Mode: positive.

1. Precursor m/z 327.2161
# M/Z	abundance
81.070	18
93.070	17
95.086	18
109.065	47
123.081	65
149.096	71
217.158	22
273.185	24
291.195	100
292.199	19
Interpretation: Likely formula C18H30O5 ([M+H]+, ion C18H31O5+). RT = 189 s.
Fragment ions: 291.195 = C18H27O3+ (2 H2O lost); 273.185 = C18H25O2+ (3 H2O lost); 217.158 = C15H21O+ (C3H10O4 lost); 149.096 = C10H13O+ (C8H18O4 lost); 123.081 = C8H11O+; 109.065 = C7H9O+; 95.086 = C7H11+; 93.070 = C7H9+; 81.070 = C6H9+

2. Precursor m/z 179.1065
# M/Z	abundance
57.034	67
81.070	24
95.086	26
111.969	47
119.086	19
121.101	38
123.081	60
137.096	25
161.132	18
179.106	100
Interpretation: Likely formula C11H14O2 ([M+H]+, ion C11H15O2+). RT = 204 s.
Fragment ions: 179.106 = C11H15O2+ (precursor); 137.096 = C9H13O+ (C2H2O lost); 123.081 = C8H11O+ (C3H4O lost); 121.101 = C9H13+ (C2H2O2 lost); 119.086 = C9H11+ (C2H4O2 lost); 95.086 = C7H11+ (C4H4O2 lost); 81.070 = C6H9+ (C5H6O2 lost); 57.034 = C3H5O+ (C8H10O lost)

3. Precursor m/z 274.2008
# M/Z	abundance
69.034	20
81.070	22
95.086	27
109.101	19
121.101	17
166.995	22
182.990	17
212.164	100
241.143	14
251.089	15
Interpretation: Composition C14H28NO4+; not identified further. RT = 211 s.
Fragment ions: 212.164 = C12H22NO2+ (C2H6O2 lost); 121.101 = C9H13+ (C5H15NO4 lost); 109.101 = C8H13+ (C6H15NO4 lost); 95.086 = C7H11+ (C7H17NO4 lost); 81.070 = C6H9+ (C8H19NO4 lost); 69.034 = C4H5O+

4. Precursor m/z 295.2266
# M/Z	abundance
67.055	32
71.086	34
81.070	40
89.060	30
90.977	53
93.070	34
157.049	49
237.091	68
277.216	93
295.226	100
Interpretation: Composition C18H31O3+; not identified further. RT = 215 s.
Fragment ions: 295.226 = C18H31O3+ (precursor); 277.216 = C18H29O2+ (H2O lost); 93.070 = C7H9+; 81.070 = C6H9+; 71.086 = C5H11+; 67.055 = C5H7+

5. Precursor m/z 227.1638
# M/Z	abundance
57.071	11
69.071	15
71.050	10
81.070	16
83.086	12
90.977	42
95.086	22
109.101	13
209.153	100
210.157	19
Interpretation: Likely formula C13H22O3 ([M+H]+, ion C13H23O3+). RT = 215 s.
Fragment ions: 209.153 = C13H21O2+ (H2O lost); 109.101 = C8H13+ (C5H10O3 lost); 95.086 = C7H11+ (C6H12O3 lost); 83.086 = C6H11+ (C7H12O3 lost); 81.070 = C6H9+ (C7H14O3 lost); 71.050 = C4H7O+ (C9H16O2 lost); 69.071 = C5H9+ (C8H14O3 lost); 57.071 = C4H9+ (C9H14O3 lost)

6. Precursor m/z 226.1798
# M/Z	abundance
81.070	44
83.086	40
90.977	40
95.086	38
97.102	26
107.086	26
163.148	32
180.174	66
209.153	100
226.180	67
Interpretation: Composition C13H24NO2+; not identified further. RT = 223 s.
Fragment ions: 226.180 = C13H24NO2+ (precursor); 209.153 = C13H21O2+ (NH3 lost); 180.174 = C12H22N+ (CH2O2 lost); 163.148 = C12H19+ (CH5NO2 lost); 107.086 = C8H11+ (C5H13NO2 lost); 97.102 = C7H13+ (C6H11NO2 lost); 95.086 = C7H11+ (C6H13NO2 lost); 83.086 = C6H11+ (C7H13NO2 lost); 81.070 = C6H9+ (C7H15NO2 lost)

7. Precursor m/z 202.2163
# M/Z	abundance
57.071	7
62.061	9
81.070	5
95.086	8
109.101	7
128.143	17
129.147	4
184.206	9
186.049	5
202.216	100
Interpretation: Likely formula C12H27NO ([M+H]+, ion C12H28NO+). RT = 224 s.
Fragment ions: 202.216 = C12H28NO+ (precursor); 184.206 = C12H26N+ (H2O lost); 128.143 = C8H18N+ (C4H10O lost); 109.101 = C8H13+ (C4H15NO lost); 95.086 = C7H11+ (C5H17NO lost); 81.070 = C6H9+ (C6H19NO lost); 62.061 = C2H8NO+ (C10H20 lost); 57.071 = C4H9+ (C8H19NO lost)

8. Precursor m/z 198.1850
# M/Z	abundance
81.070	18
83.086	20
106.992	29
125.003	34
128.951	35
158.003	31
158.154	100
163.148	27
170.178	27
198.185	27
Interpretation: Composition C12H24NO+; not identified further. RT = 224 s.
Fragment ions: 198.185 = C12H24NO+ (precursor); 163.148 = C12H19+ (H2O + NH3 lost); 158.154 = C9H20NO+ (C3H4 lost); 83.086 = C6H11+ (C6H13NO lost); 81.070 = C6H9+ (C6H15NO lost)

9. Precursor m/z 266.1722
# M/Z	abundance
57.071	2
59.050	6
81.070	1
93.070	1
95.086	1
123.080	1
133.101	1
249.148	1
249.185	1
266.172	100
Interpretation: Composition C13H25NNaO3+; not identified further. Another ion of the same compound would help confirm this. RT = 225 s.
Fragment ions: 266.172 = C13H25NNaO3+ (precursor); 133.101 = C10H13+ (C3H12NNaO3 lost); 123.080 = C8H11O+ (C5H14NNaO2 lost); 95.086 = C7H11+ (C6H14NNaO3 lost); 93.070 = C7H9+ (C6H16NNaO3 lost); 81.070 = C6H9+ (C7H16NNaO3 lost); 59.050 = C3H7O+; 57.071 = C4H9+

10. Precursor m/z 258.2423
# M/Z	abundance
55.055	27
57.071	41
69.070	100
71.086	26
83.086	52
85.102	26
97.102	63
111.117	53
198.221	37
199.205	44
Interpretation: Composition C15H32NO2+; not identified further. RT = 231 s.
Fragment ions: 199.205 = C13H27O+ (C2H5NO lost); 198.221 = C13H28N+ (C2H4O2 lost); 111.117 = C8H15+ (C7H17NO2 lost); 97.102 = C7H13+ (C8H19NO2 lost); 85.102 = C6H13+ (C9H19NO2 lost); 83.086 = C6H11+ (C9H21NO2 lost); 71.086 = C5H11+ (C10H21NO2 lost); 69.070 = C5H9+ (C10H23NO2 lost); 57.071 = C4H9+; 55.055 = C4H7+

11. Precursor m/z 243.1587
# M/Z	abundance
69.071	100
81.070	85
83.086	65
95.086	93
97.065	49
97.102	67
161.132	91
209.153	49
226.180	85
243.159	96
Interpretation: Composition C13H23O4+; not identified further. RT = 232 s.
Fragment ions: 243.159 = C13H23O4+ (precursor); 161.132 = C12H17+ (CH6O4 lost); 97.102 = C7H13+ (C6H10O4 lost); 97.065 = C6H9O+ (C7H14O3 lost); 95.086 = C7H11+ (C6H12O4 lost); 83.086 = C6H11+ (C7H12O4 lost); 81.070 = C6H9+ (C7H14O4 lost); 69.071 = C5H9+ (C8H14O4 lost)

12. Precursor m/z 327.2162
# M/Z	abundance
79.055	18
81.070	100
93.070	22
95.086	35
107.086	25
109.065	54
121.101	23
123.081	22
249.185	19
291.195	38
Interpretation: Composition C18H31O5+; not identified further. RT = 235 s.
Fragment ions: 249.185 = C16H25O2+ (C2H6O3 lost); 123.081 = C8H11O+; 121.101 = C9H13+; 109.065 = C7H9O+; 107.086 = C8H11+; 95.086 = C7H11+; 93.070 = C7H9+; 81.070 = C6H9+; 79.055 = C6H7+

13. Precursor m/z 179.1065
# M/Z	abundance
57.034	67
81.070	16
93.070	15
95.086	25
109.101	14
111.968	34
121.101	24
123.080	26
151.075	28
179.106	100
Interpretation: Likely formula C11H14O2 ([M+H]+, ion C11H15O2+). RT = 237 s.
Fragment ions: 179.106 = C11H15O2+ (precursor); 151.075 = C9H11O2+ (C2H4 lost); 123.080 = C8H11O+ (C3H4O lost); 121.101 = C9H13+ (C2H2O2 lost); 109.101 = C8H13+ (C3H2O2 lost); 95.086 = C7H11+ (C4H4O2 lost); 93.070 = C7H9+ (C4H6O2 lost); 81.070 = C6H9+ (C5H6O2 lost); 57.034 = C3H5O+ (C8H10O lost)

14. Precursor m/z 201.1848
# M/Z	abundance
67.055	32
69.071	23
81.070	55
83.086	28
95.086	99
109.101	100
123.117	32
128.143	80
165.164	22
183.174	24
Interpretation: Likely formula C12H24O2 ([M+H]+, ion C12H25O2+). RT = 238 s.
Fragment ions: 183.174 = C12H23O+ (H2O lost); 165.164 = C12H21+ (2 H2O lost); 123.117 = C9H15+ (C3H10O2 lost); 109.101 = C8H13+ (C4H12O2 lost); 95.086 = C7H11+ (C5H14O2 lost); 83.086 = C6H11+ (C6H14O2 lost); 81.070 = C6H9+ (C6H16O2 lost); 69.071 = C5H9+ (C7H16O2 lost); 67.055 = C5H7+ (C7H18O2 lost)

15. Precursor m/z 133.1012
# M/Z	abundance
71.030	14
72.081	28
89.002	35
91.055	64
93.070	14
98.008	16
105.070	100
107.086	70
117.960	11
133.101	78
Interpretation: Composition C10H13+; not identified further. Possibly formed in the source. RT = 240 s.
Fragment ions: 133.101 = C10H13+ (precursor); 107.086 = C8H11+ (C2H2 lost); 105.070 = C8H9+ (C2H4 lost); 93.070 = C7H9+ (C3H4 lost); 91.055 = C7H7+ (C3H6 lost)

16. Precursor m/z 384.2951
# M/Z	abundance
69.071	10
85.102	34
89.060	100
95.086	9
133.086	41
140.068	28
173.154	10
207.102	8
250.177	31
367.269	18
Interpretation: Likely formula C18H38O7 ([M+NH4]+, ion C18H42NO7+). Class: Organooxygen compounds. RT = 241 s.
Chance of each structure for C18H38O7 [M+NH4]+: CCC(C)CCOCCOCCOCCOCCOCCOCCO (0.14); CCCCCCOCCOCCOCCOCCOCCOCCO (0.05); CC(C)CCCOCCOCCOCCOCCOCCOCCO (in silico) (0.03); something else (0.78)
Fragment ions: 367.269 = C18H39O7+ (NH3 lost); 173.154 = C10H21O2+; 133.086 = C6H13O3+; 95.086 = C7H11+; 89.060 = C4H9O2+; 85.102 = C6H13+; 69.071 = C5H9+

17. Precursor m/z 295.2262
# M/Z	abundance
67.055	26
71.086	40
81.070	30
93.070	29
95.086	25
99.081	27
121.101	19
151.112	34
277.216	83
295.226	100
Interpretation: Composition C18H31O3+; not identified further. RT = 242 s.
Fragment ions: 295.226 = C18H31O3+ (precursor); 277.216 = C18H29O2+ (H2O lost); 151.112 = C10H15O+ (C8H16O2 lost); 121.101 = C9H13+ (C9H18O3 lost); 99.081 = C6H11O+ (C12H20O2 lost); 95.086 = C7H11+; 93.070 = C7H9+; 81.070 = C6H9+; 71.086 = C5H11+; 67.055 = C5H7+

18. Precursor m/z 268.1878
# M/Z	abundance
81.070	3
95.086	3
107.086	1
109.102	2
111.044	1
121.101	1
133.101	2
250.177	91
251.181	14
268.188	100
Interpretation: Not annotated. RT = 244 s

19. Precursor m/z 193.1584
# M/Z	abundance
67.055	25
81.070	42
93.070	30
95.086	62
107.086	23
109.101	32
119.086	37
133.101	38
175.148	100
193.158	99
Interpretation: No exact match. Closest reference: 12-Hydroxy lauric acid, O=C(O)CCCCCCCCCCCO ([M+H-2H2O]+ 181.1587), shifted by +12.0000 (+C). (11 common, 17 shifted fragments) That gives C13H21O+. The link is tentative. RT = 245 s.
Fragment ions: 193.158 = C13H21O+ (precursor); 175.148 = C13H19+ (H2O lost); 133.101 = C10H13+ (C3H8O lost); 119.086 = C9H11+ (C4H10O lost); 109.101 = C8H13+ (C5H8O lost); 107.086 = C8H11+ (C5H10O lost); 95.086 = C7H11+ (C6H10O lost); 93.070 = C7H9+ (C6H12O lost); 81.070 = C6H9+ (C7H12O lost); 67.055 = C5H7+ (C8H14O lost)

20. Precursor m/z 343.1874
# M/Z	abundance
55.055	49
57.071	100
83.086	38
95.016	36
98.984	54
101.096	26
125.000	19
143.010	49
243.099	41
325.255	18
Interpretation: Likely formula C14H31O7P ([M+H]+, ion C14H32O7P+). Class: Organic phosphoric acids and derivatives. RT = 245 s.
Chance of each structure for C14H31O7P [M+H]+: bis(2-butoxyethyl) 2-hydroxyethyl phosphate, CCCCOCCOP(=O)(OCCO)OCCOCCCC (0.30); CCCCOCCOCCOP(=O)(O)OCCOCCCC (in silico) (0.11); something else (0.59)
Fragment ions: 243.099 = C8H20O6P+ (C6H12O lost); 143.010 = C2H8O5P+; 125.000 = C2H6O4P+; 101.096 = C6H13O+; 98.984 = H4O4P+; 83.086 = C6H11+; 57.071 = C4H9+; 55.055 = C4H7+

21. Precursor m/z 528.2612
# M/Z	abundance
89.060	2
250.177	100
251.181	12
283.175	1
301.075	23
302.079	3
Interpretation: Not annotated. RT = 248 s

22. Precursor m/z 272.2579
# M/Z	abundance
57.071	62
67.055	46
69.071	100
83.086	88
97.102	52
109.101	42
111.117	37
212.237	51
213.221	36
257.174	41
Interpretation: Composition C16H34NO2+; not identified further. RT = 254 s.
Fragment ions: 213.221 = C14H29O+ (C2H5NO lost); 212.237 = C14H30N+ (C2H4O2 lost); 111.117 = C8H15+ (C8H19NO2 lost); 109.101 = C8H13+ (C8H21NO2 lost); 97.102 = C7H13+ (C9H21NO2 lost); 83.086 = C6H11+ (C10H23NO2 lost); 69.071 = C5H9+; 67.055 = C5H7+; 57.071 = C4H9+

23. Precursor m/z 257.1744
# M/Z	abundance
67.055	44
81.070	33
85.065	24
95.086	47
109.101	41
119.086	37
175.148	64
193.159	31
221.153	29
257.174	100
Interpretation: Composition C14H25O4+; not identified further. RT = 254 s.
Fragment ions: 257.174 = C14H25O4+ (precursor); 221.153 = C14H21O2+ (2 H2O lost); 193.159 = C13H21O+ (CH2O2 + H2O lost); 175.148 = C13H19+ (CH6O4 lost); 119.086 = C9H11+ (C5H14O4 lost); 109.101 = C8H13+ (C6H12O4 lost); 95.086 = C7H11+ (C7H14O4 lost); 85.065 = C5H9O+ (C9H16O3 lost); 81.070 = C6H9+ (C8H16O4 lost); 67.055 = C5H7+ (C9H18O4 lost)

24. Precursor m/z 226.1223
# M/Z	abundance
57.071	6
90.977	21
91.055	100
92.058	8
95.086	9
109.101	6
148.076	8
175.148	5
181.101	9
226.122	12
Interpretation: Composition C15H16NO+; not identified further. RT = 260 s.
Fragment ions: 226.122 = C15H16NO+ (precursor); 181.101 = C14H13+ (CH3NO lost); 148.076 = C9H10NO+ (C6H6 lost); 95.086 = C7H11+ (C8H5NO lost); 91.055 = C7H7+ (C8H9NO lost); 57.071 = C4H9+ (C11H7NO lost)

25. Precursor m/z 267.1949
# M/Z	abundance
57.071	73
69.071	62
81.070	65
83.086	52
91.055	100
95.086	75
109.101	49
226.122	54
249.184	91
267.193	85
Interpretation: Level 3: related to FA 18:3;O, with -C2H4 (-28.0313 Da). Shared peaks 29, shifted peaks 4. So [M+H]+ of C16H26O3. Treat the relationship as a lead only. RT = 260 s.
Fragment ions: 267.193 = C16H27O3+ (precursor); 249.184 = C16H25O2+ (H2O lost); 109.101 = C8H13+ (C8H14O3 lost); 95.086 = C7H11+ (C9H16O3 lost); 91.055 = C7H7+ (C9H20O3 lost); 83.086 = C6H11+ (C10H16O3 lost); 81.070 = C6H9+ (C10H18O3 lost); 69.071 = C5H9+ (C11H18O3 lost); 57.071 = C4H9+

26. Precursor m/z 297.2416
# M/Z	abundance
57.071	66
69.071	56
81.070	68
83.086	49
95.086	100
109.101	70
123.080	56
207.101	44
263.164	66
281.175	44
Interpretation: Composition C18H33O3+; not identified further. RT = 262 s.
Fragment ions: 123.080 = C8H11O+ (C10H22O2 lost); 109.101 = C8H13+ (C10H20O3 lost); 95.086 = C7H11+; 83.086 = C6H11+; 81.070 = C6H9+; 69.071 = C5H9+; 57.071 = C4H9+

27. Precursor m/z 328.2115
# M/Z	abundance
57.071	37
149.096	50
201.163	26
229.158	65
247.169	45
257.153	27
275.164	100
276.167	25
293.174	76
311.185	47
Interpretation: Likely formula C17H26O5 ([M+NH4]+, ion C17H30NO5+). RT = 263 s.
Fragment ions: 293.174 = C17H25O4+ (H2O + NH3 lost); 275.164 = C17H23O3+ (2 H2O + NH3 lost); 257.153 = C17H21O2+ (H9NO3 lost); 247.169 = C16H23O2+ (CH7NO3 lost); 229.158 = C16H21O+ (CH9NO4 lost); 201.163 = C15H21+ (C2H9NO5 lost); 149.096 = C10H13O+ (C7H17NO4 lost); 57.071 = C4H9+

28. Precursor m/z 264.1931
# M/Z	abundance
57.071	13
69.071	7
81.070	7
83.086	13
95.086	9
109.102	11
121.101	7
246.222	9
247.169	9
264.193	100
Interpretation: Composition C14H27NNaO2+; not identified further. Another ion of the same compound would help confirm this. RT = 263 s.
Fragment ions: 264.193 = C14H27NNaO2+ (precursor); 121.101 = C9H13+ (C5H14NNaO2 lost); 109.102 = C8H13+ (C6H14NNaO2 lost); 95.086 = C7H11+ (C7H16NNaO2 lost); 83.086 = C6H11+ (C8H16NNaO2 lost); 81.070 = C6H9+ (C8H18NNaO2 lost); 69.071 = C5H9+ (C9H18NNaO2 lost); 57.071 = C4H9+

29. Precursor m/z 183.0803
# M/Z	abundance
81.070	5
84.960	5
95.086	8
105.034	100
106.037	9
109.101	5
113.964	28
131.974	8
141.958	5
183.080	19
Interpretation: [M+H]+ of C13H10O: Benzophenone, O=C(c1ccccc1)c1ccccc1. Class: Benzene and substituted derivatives. RT = 264 s.
Chance of each structure for C13H10O [M+H]+: Benzophenone, O=C(c1ccccc1)c1ccccc1 (0.93); something else (0.07)
Fragment ions: 183.080 = C13H11O+ (precursor); 105.034 = C7H5O+ benzoyl

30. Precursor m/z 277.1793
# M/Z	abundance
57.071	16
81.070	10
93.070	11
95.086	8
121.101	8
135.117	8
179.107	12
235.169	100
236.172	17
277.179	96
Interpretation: Composition C17H25O3+; not identified further. RT = 264 s.
Chance of each structure for C17H24O3 [M+H]+: (2,6-ditert-butyl-4-formylphenyl) acetate, CC(=O)Oc1c(C(C)(C)C)cc(C=O)cc1C(C)(C)C (0.37); (3,6-ditert-butyl-2-formylphenyl) acetate, CC(=O)Oc1c(C(C)(C)C)ccc(C(C)(C)C)c1C=O (0.05); (2,4-ditert-butyl-6-formylphenyl) acetate, CC(=O)Oc1c(C=O)cc(C(C)(C)C)cc1C(C)(C)C (0.04); something else (0.54)
Fragment ions: 277.179 = C17H25O3+ (precursor); 235.169 = C15H23O2+ (C2H2O lost); 179.107 = C11H15O2+ (C6H10O lost); 135.117 = C10H15+ (C7H10O3 lost); 121.101 = C9H13+ (C8H12O3 lost); 95.086 = C7H11+ (C10H14O3 lost); 93.070 = C7H9+ (C10H16O3 lost); 81.070 = C6H9+ (C11H16O3 lost); 57.071 = C4H9+

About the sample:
Mass spectrometer: Q Exactive
Study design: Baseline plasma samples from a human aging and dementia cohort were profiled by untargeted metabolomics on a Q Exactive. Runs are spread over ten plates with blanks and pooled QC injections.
Run details: run type: blank
Study: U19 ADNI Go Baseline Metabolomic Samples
Keywords: plasma
